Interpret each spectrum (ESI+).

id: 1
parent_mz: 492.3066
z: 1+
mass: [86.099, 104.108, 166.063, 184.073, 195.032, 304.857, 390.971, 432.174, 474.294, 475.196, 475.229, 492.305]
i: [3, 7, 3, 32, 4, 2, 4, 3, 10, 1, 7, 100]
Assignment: Fragments are those of a lysophosphatidylcholine. Mass fits LPC 16:2, C24H46NO7P, as [M+H]+. The chain is known only by its carbons and double bonds. RT 1.0 min.
Annotated peaks: 166.063 C5H13NO3P+ | 184.073 C5H15NO4P+ | 492.305 C24H47NO7P+ (precursor)

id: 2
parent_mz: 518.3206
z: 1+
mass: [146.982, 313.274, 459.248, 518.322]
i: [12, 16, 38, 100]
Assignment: The ion is C24H50NNaO7P+. Likely class: Glycerophospholipids. RT 1.6 min.
Annotated peaks: 146.982 C2H5NaO4P+ | 313.274 C19H37O3+ | 459.248 C21H41NaO7P+ | 518.322 C24H50NNaO7P+ (precursor)

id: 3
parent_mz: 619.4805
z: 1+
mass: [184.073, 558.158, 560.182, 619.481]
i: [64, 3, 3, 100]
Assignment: Level 3: SM 28:1;O2 | C33H67N2O6P | [M+H]+. RT 3.6 min.
Annotated peaks: 184.073 C5H15NO4P+ | 619.481 C33H68N2O6P+ (precursor)

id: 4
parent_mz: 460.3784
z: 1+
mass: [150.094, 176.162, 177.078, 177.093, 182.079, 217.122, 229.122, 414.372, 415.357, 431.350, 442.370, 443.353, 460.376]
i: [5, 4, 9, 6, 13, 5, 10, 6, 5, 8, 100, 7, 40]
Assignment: The ion is C29H50NO3+. RT 5.0 min.
Annotated peaks: 217.122 C14H17O2+ | 229.122 C15H17O2+ | 414.372 C28H48NO+ | 415.357 C28H47O2+ | 431.350 C28H47O3+ | 442.370 C29H48NO2+ | 443.353 C29H47O3+ | 460.376 C29H50NO3+ (precursor)

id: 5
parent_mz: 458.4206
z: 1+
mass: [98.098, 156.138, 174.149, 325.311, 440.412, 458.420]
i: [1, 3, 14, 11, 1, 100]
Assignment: Likely formula C27H55NO4 ([M+H]+, ion C27H56NO4+). Likely class: Fatty Acyls. RT 5.2 min.
Annotated peaks: 156.138 C9H18NO+ | 174.149 C9H20NO2+ | 325.311 C21H41O2+ | 440.412 C27H54NO3+ | 458.420 C27H56NO4+ (precursor)
Candidates for C27H55NO4 [M+H]+, with the chance of each: CCCCCCCCCCCCCCCCCC(=O)OC(C)CN(CC(C)O)CC(C)O (in silico), p=0.10 | not listed, p=0.90

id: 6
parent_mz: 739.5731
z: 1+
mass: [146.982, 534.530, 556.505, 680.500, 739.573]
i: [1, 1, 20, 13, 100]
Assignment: Likely formula C40H81N2O6P ([M+Na]+, ion C40H81N2NaO6P+). Likely class: Sphingolipids. RT 5.7 min.
Annotated peaks: 146.982 C2H5NaO4P+ | 556.505 C35H67NNaO2+ | 680.500 C37H72NNaO6P+ | 739.573 C40H81N2NaO6P+ (precursor)

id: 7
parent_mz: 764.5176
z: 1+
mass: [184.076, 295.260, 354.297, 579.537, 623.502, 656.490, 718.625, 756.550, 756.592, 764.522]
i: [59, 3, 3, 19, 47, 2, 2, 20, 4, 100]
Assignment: The ion is C43H75NO8P+. Likely class: Glycerophospholipids. RT 5.7 min.
Annotated peaks: 184.076 C12H10NO+ | 579.537 C37H71O4+ | 764.522 C43H75NO8P+ (precursor)

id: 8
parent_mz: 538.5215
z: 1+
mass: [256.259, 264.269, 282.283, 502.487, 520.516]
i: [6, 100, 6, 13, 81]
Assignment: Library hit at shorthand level: Cer 18:1;O2/16:0 | C34H67NO3 | [M+H]+. Compound class: ceramide. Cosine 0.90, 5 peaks. RT 6.1 min.
Annotated peaks: 264.269 C18H34N+

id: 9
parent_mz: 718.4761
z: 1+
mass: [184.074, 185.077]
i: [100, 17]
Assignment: Formula only (level 4): ion C41H69NO7P+; adduct uncertain. RT 6.2 min.
Annotated peaks: 184.074 C5H15NO4P+

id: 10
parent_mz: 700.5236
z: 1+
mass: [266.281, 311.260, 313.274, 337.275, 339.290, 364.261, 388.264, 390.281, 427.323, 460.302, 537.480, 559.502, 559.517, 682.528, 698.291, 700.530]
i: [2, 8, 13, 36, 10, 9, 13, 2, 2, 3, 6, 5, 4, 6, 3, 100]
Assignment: Level 3: C39H74NO7P | [M+H]+ | PE O-34:3 or isomer. Class: ether phosphatidylethanolamine. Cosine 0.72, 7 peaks. RT 6.7 min.
Annotated peaks: 313.274 C19H37O3+ | 337.275 C21H37O3+ | 364.261 C18H39NO4P+ | 700.530 C39H75NO7P+ (precursor)

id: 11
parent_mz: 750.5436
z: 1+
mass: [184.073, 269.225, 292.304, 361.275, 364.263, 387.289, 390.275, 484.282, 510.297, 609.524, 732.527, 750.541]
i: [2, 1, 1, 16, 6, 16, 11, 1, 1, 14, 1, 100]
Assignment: The ion is C43H77NO7P+. Likely class: Glycerophospholipids. RT 6.7 min.
Annotated peaks: 184.073 C5H15NO4P+ | 269.225 C20H29+ | 361.275 C23H37O3+ | 387.289 C25H39O3+ | 390.275 C20H41NO4P+ | 484.282 C25H43NO6P+ | 510.297 C27H45NO6P+ | 609.524 C41H69O3+ | 750.541 C43H77NO7P+ (precursor)

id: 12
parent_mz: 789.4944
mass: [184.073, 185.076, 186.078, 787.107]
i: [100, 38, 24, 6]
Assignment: Unassigned. RT 6.9 min.

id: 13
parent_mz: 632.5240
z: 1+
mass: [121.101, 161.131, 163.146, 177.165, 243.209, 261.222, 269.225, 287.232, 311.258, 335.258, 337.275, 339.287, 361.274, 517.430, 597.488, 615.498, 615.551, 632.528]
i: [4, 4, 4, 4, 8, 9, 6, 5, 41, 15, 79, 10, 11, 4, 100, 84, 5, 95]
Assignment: [M+NH4]+ of DG 36:5, C39H66O5 (rule-based lipid annotation). RT 7.0 min.
Annotated peaks: 121.101 C9H13+ | 261.222 C18H29O+ | 311.258 C19H35O3+ | 335.258 C21H35O3+ | 337.275 C21H37O3+ | 361.274 C23H37O3+ | 597.488 C39H65O4+ | 615.498 C39H67O5+ | 632.528 C39H70NO5+ (precursor)

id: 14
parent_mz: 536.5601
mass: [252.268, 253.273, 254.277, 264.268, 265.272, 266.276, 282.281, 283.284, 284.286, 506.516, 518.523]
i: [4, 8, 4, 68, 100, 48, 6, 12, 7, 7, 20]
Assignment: No annotation. RT 7.2 min.

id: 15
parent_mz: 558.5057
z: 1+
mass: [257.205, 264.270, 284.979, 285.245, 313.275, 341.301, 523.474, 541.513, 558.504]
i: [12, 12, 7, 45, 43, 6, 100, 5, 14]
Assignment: The ion is C33H68NO5+. Likely class: Glycerolipids. RT 7.4 min.
Annotated peaks: 264.270 C18H34N+ | 285.245 C20H31N+• | 313.275 C19H37O3+ | 523.474 C33H63O4+ | 558.504 C33H68NO5+ (precursor)

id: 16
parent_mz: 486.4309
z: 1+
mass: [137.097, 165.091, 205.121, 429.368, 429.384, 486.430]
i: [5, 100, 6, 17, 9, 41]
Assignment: The ion is C32H56NO2+. RT 7.6 min.
Annotated peaks: 165.091 C10H13O2+ | 205.121 C13H17O2+ | 486.430 C32H56NO2+ (precursor)

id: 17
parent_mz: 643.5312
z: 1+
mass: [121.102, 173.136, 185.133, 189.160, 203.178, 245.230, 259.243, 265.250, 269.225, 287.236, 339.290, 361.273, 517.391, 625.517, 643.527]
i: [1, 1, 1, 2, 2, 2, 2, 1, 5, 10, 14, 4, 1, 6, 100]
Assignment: Likely formula C41H70O5 ([M+H]+, ion C41H71O5+). Likely class: Glycerolipids. RT 7.6 min.
Annotated peaks: 185.133 C14H17+ | 259.243 C19H31+ | 269.225 C20H29+ | 287.236 C20H31O+ | 339.290 C21H39O3+ | 361.273 C23H37O3+ | 517.391 C32H53O5+ | 625.517 C41H69O4+ | 643.527 C41H71O5+ (precursor)

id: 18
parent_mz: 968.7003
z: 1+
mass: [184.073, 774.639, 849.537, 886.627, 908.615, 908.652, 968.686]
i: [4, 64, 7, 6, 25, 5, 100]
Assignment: Lipid Hex2Cer 40:1;O2 (C52H99NO13, [M+Na]+); chains and positions are not fixed. This ion alone may not settle the call. RT 7.6 min.

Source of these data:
Organism listed for the study: Homo sapiens/Rattus norvegicus
Method: QTOF positive mode
Data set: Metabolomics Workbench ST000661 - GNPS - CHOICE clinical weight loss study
